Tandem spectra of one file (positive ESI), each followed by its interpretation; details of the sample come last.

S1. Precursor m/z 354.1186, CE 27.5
ion 69.034: 2
ion 85.029: 3
ion 91.055: 3
ion 94.066: 5 C6H8N+
ion 118.065: 7 C8H8N+
ion 122.060: 5 C7H8NO+
ion 146.060: 19 C9H8NO+
ion 164.071: 6 C9H10NO2+
ion 174.055: 100 C10H8NO2+
ion 192.066: 54 C10H10NO3+
ion 354.118: 41 precursor
Result: The ion is C16H20NO8+. Confidence 1.00.

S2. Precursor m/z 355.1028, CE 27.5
ion 175.039: 19 C10H7O3+
ion 189.055: 16 C11H9O3+
ion 193.086: 27 C11H13O3+
ion 205.050: 83 C11H9O4+
ion 206.057: 20 C11H10O4+•
ion 217.050: 39 C12H9O4+
ion 221.045: 19 C11H9O5+
ion 223.060: 62 C11H11O5+
ion 231.066: 25 C13H11O4+
ion 235.060: 71 C12H11O5+
ion 245.081: 16 C14H13O4+
ion 259.060: 62 C14H11O5+ loss of C2H8O4
ion 277.071: 84 C14H13O6+ loss of C2H6O3
ion 289.071: 100 C15H13O6+ loss of CH6O3
ion 301.071: 55 C16H13O6+ loss of 3 H2O
ion 319.082: 39 C16H15O7+ loss of 2 H2O
ion 337.094: 31
ion 355.106: 25 precursor
Result: C16H19O9+ fits the precursor and fragments; [M+H]+ of C16H18O9. Structure not assigned.

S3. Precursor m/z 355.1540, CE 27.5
ion 91.055: 13 C7H7+
ion 105.070: 12 C8H9+
ion 115.055: 10 C9H7+
ion 117.070: 9 C9H9+
ion 119.086: 10 C9H11+
ion 129.070: 7 C10H9+
ion 133.065: 10 C9H9O+
ion 137.060: 15 C8H9O2+
ion 141.070: 15 C11H9+
ion 147.081: 22 C10H11O+
ion 161.060: 13 C10H9O2+
ion 167.070: 55 C9H11O3+
ion 169.065: 18 C12H9O+
ion 175.076: 100 C11H11O2+
ion 193.086: 29 C11H13O3+
ion 201.055: 36 C12H9O3+
ion 201.091: 8
ion 355.153: 23 precursor
Result: The ion is C21H23O5+. Confidence 0.99.

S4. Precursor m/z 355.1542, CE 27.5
ion 91.055: 9 C7H7+
ion 105.070: 7 C8H9+
ion 115.054: 9 C9H7+
ion 117.070: 8 C9H9+
ion 119.086: 8 C9H11+
ion 129.070: 6 C10H9+
ion 132.057: 6
ion 133.065: 8 C9H9O+
ion 141.070: 12 C11H9+
ion 147.081: 20 C10H11O+
ion 161.060: 10 C10H9O2+
ion 167.070: 51 C9H11O3+
ion 169.065: 18 C12H9O+
ion 175.076: 100 C11H11O2+
ion 193.086: 29 C11H13O3+
ion 201.091: 7 C13H13O2+
ion 323.091: 7
ion 355.155: 25 precursor
Result: The ion is C21H23O5+. Confidence 0.99.

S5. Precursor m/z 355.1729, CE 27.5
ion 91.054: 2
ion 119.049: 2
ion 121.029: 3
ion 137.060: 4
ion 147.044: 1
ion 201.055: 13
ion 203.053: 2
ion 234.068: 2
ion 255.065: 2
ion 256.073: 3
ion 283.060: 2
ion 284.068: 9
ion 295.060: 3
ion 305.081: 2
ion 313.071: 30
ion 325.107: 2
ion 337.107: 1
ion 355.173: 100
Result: Not annotated.

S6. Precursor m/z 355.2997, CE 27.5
ion 55.055: 21 C4H7+
ion 67.055: 25 C5H7+
ion 81.071: 100 C6H9+
ion 93.071: 52 C7H9+
ion 95.086: 65 C7H11+
ion 105.070: 38 C8H9+
ion 107.086: 57 C8H11+
ion 109.102: 38 C8H13+
ion 119.086: 37 C9H11+
ion 121.102: 40 C9H13+
ion 133.101: 23 C10H13+
ion 135.117: 32 C10H15+
ion 147.117: 29 C11H15+
ion 149.133: 37 C11H17+
ion 159.117: 24 C12H15+
ion 163.148: 27 C12H19+
ion 337.290: 23 C25H37+ loss of H2O
ion 355.300: 71 precursor
Result: The ion is C25H39O+. Confidence 0.99.

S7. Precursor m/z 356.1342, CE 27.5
ion 69.034: 4 C4H5O+
ion 85.029: 5 C4H5O2+
ion 91.055: 6 C7H7+
ion 103.055: 3 C8H7+
ion 105.070: 7 C8H9+
ion 117.058: 14 C8H7N+•
ion 120.081: 4 C8H10N+
ion 130.065: 4 C9H8N+
ion 132.081: 20 C9H10N+
ion 133.053: 8 C8H7NO+•
ion 147.068: 4
ion 148.076: 42 C9H10NO+
ion 150.055: 9 C8H8NO2+
ion 160.076: 9 C10H10NO+
ion 166.086: 13 C9H12NO2+
ion 176.071: 50 C10H10NO2+
ion 194.081: 47 C10H12NO3+
ion 356.134: 100 precursor
Result: The ion is C16H22NO8+. Confidence 0.99.

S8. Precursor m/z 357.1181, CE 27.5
ion 94.042: 2
ion 95.013: 2
ion 122.037: 5
ion 137.060: 100 C8H9O2+
ion 138.054: 2
Result: The ion is C16H21O9+. Confidence 0.98.

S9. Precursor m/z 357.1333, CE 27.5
ion 94.042: 2
ion 122.037: 8
ion 137.060: 100 C8H9O2+
ion 143.049: 6 C10H7O+
ion 151.039: 21 C8H7O3+
ion 172.040: 2
ion 175.076: 2
ion 203.069: 2
ion 204.066: 2
ion 205.086: 3
ion 327.123: 12 C19H19O5+ loss of CH2O
ion 357.134: 20 precursor
Result: The ion is C20H21O6+. Confidence 1.00.
Ranked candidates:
- Pluviatilol, COc1cc(C2OCC3C(c4ccc5c(c4)OCO5)OCC23)ccc1O as [M+H]+, p=0.30
- 6-hydroxypinoresinol, COc1cc(C2OCC3C2COC3(O)c2ccc(O)c(OC)c2)ccc1O as [M+H-H2O]+, p=0.22
- 4alpha-hydroxypinoresinol, COc1cc(C2OC(O)C3C(c4ccc(O)c(OC)c4)OCC23)ccc1O as [M+H-H2O]+, p=0.08
- COc1cc(C2OCC3(OC3c3ccc(O)c(OC)c3)C2CO)ccc1O as [M+H-H2O]+, p=0.05
- none of these, p=0.35

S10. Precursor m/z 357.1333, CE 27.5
ion 69.034: 2
ion 81.034: 3
ion 94.042: 2
ion 109.029: 3
ion 115.055: 2
ion 122.037: 8
ion 127.039: 3
ion 137.060: 100 C8H9O2+
ion 143.049: 6 C10H7O+
ion 151.039: 15 C8H7O3+
ion 175.075: 2
ion 203.071: 2
ion 205.086: 3
ion 325.107: 2
ion 327.123: 12 C19H19O5+ loss of CH2O
ion 357.133: 22 precursor
Result: The ion is C20H21O6+. Confidence 1.00.
Ranked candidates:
- Pluviatilol, COc1cc(C2OCC3C(c4ccc5c(c4)OCO5)OCC23)ccc1O as [M+H]+, p=0.30
- 6-hydroxypinoresinol, COc1cc(C2OCC3C2COC3(O)c2ccc(O)c(OC)c2)ccc1O as [M+H-H2O]+, p=0.22
- 4alpha-hydroxypinoresinol, COc1cc(C2OC(O)C3C(c4ccc(O)c(OC)c4)OCC23)ccc1O as [M+H-H2O]+, p=0.08
- COc1cc(C2OCC3(OC3c3ccc(O)c(OC)c3)C2CO)ccc1O as [M+H-H2O]+, p=0.05
- none of these, p=0.35

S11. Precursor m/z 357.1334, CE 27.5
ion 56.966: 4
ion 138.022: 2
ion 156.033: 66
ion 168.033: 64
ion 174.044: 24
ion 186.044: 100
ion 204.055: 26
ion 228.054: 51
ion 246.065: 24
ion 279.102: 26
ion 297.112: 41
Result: Not annotated.

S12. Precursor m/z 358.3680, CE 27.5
ion 57.071: 7 C4H9+
ion 58.066: 1
ion 70.066: 13
ion 71.086: 3 C5H11+
ion 85.102: 1 C6H13+
ion 88.076: 16
ion 102.092: 4
ion 106.087: 9
ion 314.341: 1
ion 340.358: 7 C22H46NO+ loss of H2O
ion 358.368: 100 precursor
Result: The ion is C22H48NO2+. Confidence 1.00.

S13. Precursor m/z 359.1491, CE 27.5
ion 86.097: 21
ion 91.055: 32 C7H7+
ion 103.055: 34 C8H7+
ion 105.070: 11 C8H9+
ion 107.049: 11 C7H7O+
ion 119.050: 32 C8H7O+
ion 131.049: 49 C9H7O+
ion 137.060: 100 C8H9O2+
ion 147.044: 17 C9H7O2+
ion 149.060: 14 C9H9O2+
ion 151.076: 10 C9H11O2+
ion 161.060: 30 C10H9O2+
ion 163.075: 12 C10H11O2+
ion 175.076: 22 C11H11O2+
ion 187.076: 13 C12H11O2+
ion 205.085: 16 C12H13O3+
ion 219.080: 10
ion 279.101: 9 C18H15O3+ loss of C2H8O3
Result: Formula only (level 4): C20H22O6, [M+H]+.

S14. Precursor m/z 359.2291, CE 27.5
ion 55.055: 8 C4H7+
ion 70.066: 8 C4H8N+
ion 72.082: 100 C4H10N+
ion 83.061: 18 C4H7N2+
ion 84.045: 18 C4H6NO+
ion 84.081: 9 C5H10N+
ion 86.097: 98 C5H12N+
ion 118.087: 7 C5H12NO2+
ion 129.103: 6 C6H13N2O+
ion 132.102: 14 C6H14NO2+
ion 138.092: 8 C8H12NO+
ion 157.134: 37 C8H17N2O+
ion 175.108: 34 C7H15N2O3+
ion 182.129: 14 C9H16N3O+
ion 183.113: 13 C9H15N2O2+
ion 185.129: 31 C9H17N2O2+
ion 200.140: 6 C9H18N3O2+
ion 341.219: 10 C16H29N4O4+ loss of H2O
Result: Ion C16H31N4O5+, likely [M+H]+ of C16H30N4O5; structure open. Confidence 0.94.

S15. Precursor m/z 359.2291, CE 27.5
ion 55.055: 2
ion 69.071: 9 C5H9+
ion 70.066: 6 C4H8N+
ion 72.082: 21 C4H10N+
ion 75.056: 3
ion 84.045: 2
ion 84.081: 6 C5H10N+
ion 86.097: 100 C5H12N+
ion 103.055: 3
ion 129.102: 4 C6H13N2O+
ion 131.049: 5 C9H7O+
ion 143.118: 16 C7H15N2O+
ion 171.113: 12 C8H15N2O2+
ion 189.124: 13 C8H17N2O3+
ion 228.134: 2
ion 246.145: 5 C10H20N3O4+
ion 284.197: 2
ion 359.232: 2 precursor
Result: Ion C16H31N4O5+, likely [M+H]+ of C16H30N4O5; structure open. Confidence 0.97.

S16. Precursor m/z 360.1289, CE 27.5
ion 85.029: 3
ion 133.029: 2
ion 135.044: 2
ion 149.023: 100 C8H5O3+
ion 163.039: 65 C9H7O3+
ion 181.050: 24 C9H9O4+
Result: The ion is C15H22NO9+. Confidence 1.00.

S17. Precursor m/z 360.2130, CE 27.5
ion 56.050: 2
ion 69.071: 7 C5H9+
ion 70.066: 2
ion 74.061: 10 C3H8NO+
ion 81.034: 2
ion 86.097: 100 C5H12N+
ion 104.071: 3
ion 109.029: 3
ion 126.055: 4
ion 217.155: 7 C10H21N2O3+
ion 239.139: 8 C12H19N2O3+
ion 240.066: 2
ion 255.089: 4
ion 288.124: 2
ion 330.098: 3
Result: Ion C16H30N3O6+, likely [M+H]+ of C16H29N3O6; structure open. Confidence 0.99.

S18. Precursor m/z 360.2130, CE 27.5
ion 55.055: 8 C4H7+
ion 72.082: 98 C4H10N+
ion 84.045: 8 C4H6NO+
ion 84.081: 8 C5H10N+
ion 85.029: 2
ion 85.085: 2
ion 86.097: 100 C5H12N+
ion 102.055: 3
ion 107.049: 5 C7H7O+
ion 129.103: 5 C6H13N2O+
ion 130.050: 4 C5H8NO3+
ion 138.056: 3
ion 148.061: 14 C5H10NO4+
ion 185.165: 61 C10H21N2O+
ion 213.160: 28 C11H21N2O2+
ion 261.145: 15 C11H21N2O5+ loss of C5H9NO
Result: Ion C16H30N3O6+, likely [M+H]+ of C16H29N3O6; structure open. Class: Polypeptides. Confidence 0.97.
Ranked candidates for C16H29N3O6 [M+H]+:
- Ile-Val-Glu, CCC(C)C(N)C(=O)NC(C(=O)NC(CCC(=O)O)C(=O)O)C(C)C, p=0.48
- Leu-Val-Glu, CC(C)CC(N)C(=O)NC(C(=O)NC(CCC(=O)O)C(=O)O)C(C)C, p=0.06
- Val-Ile-Glu, CCC(C)C(NC(=O)C(N)C(C)C)C(=O)NC(CCC(=O)O)C(=O)O, p=0.04
- none of these, p=0.42

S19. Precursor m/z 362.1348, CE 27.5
ion 83.061: 11 C4H7N2+
ion 91.055: 11 C7H7+
ion 93.045: 7 C5H5N2+
ion 95.061: 6 C5H7N2+
ion 110.072: 100 C5H8N3+
ion 111.056: 12 C5H7N2O+
ion 117.070: 4
ion 156.077: 27 C6H10N3O2+
ion 280.108: 3
ion 298.119: 3
ion 316.129: 16 C16H18N3O4+ loss of CH2O2
ion 344.124: 6 C17H18N3O5+ loss of H2O
ion 362.135: 20 precursor
Result: Ion C17H20N3O6+, likely [M+H]+ of C17H19N3O6; structure open. Confidence 0.99.
Ranked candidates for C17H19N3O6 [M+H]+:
- O=C(CC(O)(Cc1ccccc1)C(=O)O)NC(Cc1cnc[nH]1)C(=O)O (in silico), p=0.15
- none of these, p=0.85

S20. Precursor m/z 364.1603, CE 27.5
ion 55.019: 18 C3H3O+
ion 69.034: 17 C4H5O+
ion 72.045: 30 C3H6NO+
ion 72.082: 34 C4H10N+
ion 81.034: 20 C5H5O+
ion 85.029: 19 C4H5O2+
ion 90.056: 61 C3H8NO2+
ion 97.029: 15 C5H5O2+
ion 98.024: 22 C4H4NO2+
ion 109.029: 21 C6H5O2+
ion 116.034: 25 C4H6NO3+
ion 124.076: 27 C7H10NO+
ion 184.097: 36 C9H14NO3+
ion 202.108: 100 C9H16NO4+
ion 220.118: 39 C9H18NO5+
ion 234.098: 28 C9H16NO6+
ion 328.139: 23
ion 364.160: 24 precursor
Result: The ion is C15H26NO9+. Confidence 1.00.

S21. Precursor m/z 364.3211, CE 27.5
ion 55.055: 27 C4H7+
ion 67.055: 66 C5H7+
ion 69.071: 26 C5H9+
ion 79.055: 42 C6H7+
ion 81.071: 52 C6H9+
ion 83.086: 9 C6H11+
ion 91.055: 17 C7H7+
ion 93.071: 47 C7H9+
ion 95.086: 36 C7H11+
ion 105.070: 10 C8H9+
ion 107.086: 25 C8H11+
ion 109.102: 12 C8H13+
ion 119.086: 6 C9H11+
ion 121.102: 14 C9H13+
ion 135.117: 6 C10H15+
ion 149.133: 5 C11H17+
ion 305.248: 84 C20H33O2+ loss of C3H9N
ion 364.321: 100 precursor
Result: Ion C23H42NO2+, likely [M]+ of C23H42NO2; structure open. Class: Organonitrogen compounds. Confidence 0.94.

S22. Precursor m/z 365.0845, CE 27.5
ion 171.006: 2
ion 185.042: 6 C6H10NaO5+
ion 203.032: 100 C9H8NaO4+
ion 365.086: 28 precursor
Result: Ion C15H18NaO9+, likely [M+Na]+ of C15H18O9; structure open. Confidence 0.99.

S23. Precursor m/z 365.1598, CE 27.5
ion 69.034: 100 C4H5O+
ion 81.034: 32 C5H5O+
ion 85.029: 30 C4H5O2+
ion 91.055: 57 C7H7+
ion 93.071: 49 C7H9+
ion 97.029: 36 C5H5O2+
ion 105.070: 57 C8H9+
ion 107.050: 37 C7H7O+
ion 107.086: 36 C8H11+
ion 119.086: 48 C9H11+
ion 131.086: 34 C10H11+
ion 133.101: 31 C10H13+
ion 145.101: 44 C11H13+
ion 173.097: 32 C12H13O+
ion 205.123: 30 C13H17O2+
ion 243.139: 57 C16H19O2+
ion 261.149: 75 C16H21O3+
ion 365.162: 58 precursor
Result: The ion is C19H25O7+. Confidence 1.00.

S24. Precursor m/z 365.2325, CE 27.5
ion 55.055: 34 C4H7+
ion 67.055: 42 C5H7+
ion 69.034: 17 C4H5O+
ion 69.071: 41 C5H9+
ion 79.055: 40 C6H7+
ion 81.071: 36 C6H9+
ion 91.055: 46 C7H7+
ion 93.070: 29 C7H9+
ion 95.086: 19 C7H11+
ion 97.029: 19 C5H5O2+
ion 105.070: 25 C8H9+
ion 107.086: 22 C8H11+
ion 109.102: 18 C8H13+
ion 119.086: 17 C9H11+
ion 223.133: 35 C13H19O3+
ion 273.185: 21 C18H25O2+ loss of C3H8O3
ion 291.196: 100 C18H27O3+ loss of C3H6O2
ion 365.232: 58 precursor
Result: The ion is C21H33O5+. Confidence 0.99.

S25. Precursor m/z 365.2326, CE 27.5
ion 55.055: 27 C4H7+
ion 67.055: 31 C5H7+
ion 69.034: 13 C4H5O+
ion 69.071: 42 C5H9+
ion 79.055: 24 C6H7+
ion 81.071: 22 C6H9+
ion 91.055: 30 C7H7+
ion 93.070: 17 C7H9+
ion 95.086: 13 C7H11+
ion 97.029: 18 C5H5O2+
ion 97.102: 18 C7H13+
ion 107.086: 14 C8H11+
ion 119.086: 13 C9H11+
ion 125.096: 14 C8H13O+
ion 223.133: 30 C13H19O3+
ion 273.185: 16 C18H25O2+ loss of C3H8O3
ion 291.196: 100 C18H27O3+ loss of C3H6O2
ion 365.233: 41 precursor
Result: The ion is C21H33O5+. Confidence 0.99.

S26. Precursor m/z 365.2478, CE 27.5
ion 67.055: 23 C5H7+
ion 79.055: 20 C6H7+
ion 81.071: 25 C6H9+
ion 91.055: 25 C7H7+
ion 93.071: 25 C7H9+
ion 95.086: 26 C7H11+
ion 105.070: 34 C8H9+
ion 107.086: 22 C8H11+
ion 119.086: 28 C9H11+
ion 121.101: 17 C9H13+
ion 131.086: 19 C10H11+
ion 143.086: 16 C11H11+
ion 145.101: 19 C11H13+
ion 151.076: 100 C9H11O2+
ion 157.101: 19 C12H13+
ion 159.117: 24 C12H15+
ion 173.133: 16 C13H17+
ion 365.247: 89 precursor
Result: The ion is C25H33O2+. Confidence 1.00.

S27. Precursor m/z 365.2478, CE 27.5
ion 67.055: 26 C5H7+
ion 79.055: 23 C6H7+
ion 81.071: 31 C6H9+
ion 91.055: 44 C7H7+
ion 93.071: 36 C7H9+
ion 95.050: 26 C6H7O+
ion 105.070: 46 C8H9+
ion 107.086: 36 C8H11+
ion 119.086: 46 C9H11+
ion 121.101: 29 C9H13+
ion 131.085: 24 C10H11+
ion 133.101: 31 C10H13+
ion 143.086: 27 C11H11+
ion 145.101: 32 C11H13+
ion 157.102: 32 C12H13+
ion 171.117: 23 C13H15+
ion 173.133: 28 C13H17+
ion 365.248: 100 precursor
Result: The ion is C25H33O2+. Confidence 1.00.

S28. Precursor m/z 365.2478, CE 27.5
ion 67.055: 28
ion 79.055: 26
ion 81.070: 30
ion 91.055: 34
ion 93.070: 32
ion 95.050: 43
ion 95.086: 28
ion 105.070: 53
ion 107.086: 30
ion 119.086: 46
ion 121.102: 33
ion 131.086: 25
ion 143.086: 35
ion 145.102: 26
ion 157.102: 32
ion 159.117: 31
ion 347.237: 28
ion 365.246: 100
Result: Unknown.

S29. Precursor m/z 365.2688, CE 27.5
ion 55.055: 3 C4H7+
ion 57.071: 4 C4H9+
ion 67.055: 4 C5H7+
ion 69.071: 4 C5H9+
ion 79.055: 3 C6H7+
ion 81.071: 5 C6H9+
ion 93.070: 4 C7H9+
ion 95.086: 4 C7H11+
ion 107.086: 3 C8H11+
ion 123.081: 5 C8H11O+
ion 151.076: 4 C9H11O2+
ion 152.083: 3
ion 165.091: 14 C10H13O2+
ion 221.154: 3 C14H21O2+
ion 305.248: 4 C20H33O2+ loss of C2H4O2
ion 319.263: 5 C21H35O2+ loss of CH2O2
ion 347.258: 46 C22H35O3+ loss of H2O
ion 365.269: 100 precursor
Result: The ion is C22H37O4+. Confidence 0.99.

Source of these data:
Organism listed for the study: Arundina graminifolia
Mass spectrometer: Q Exactive
Data set: Reference metabolome of Arundina graminifolia, several tissues, redundant spectra removed
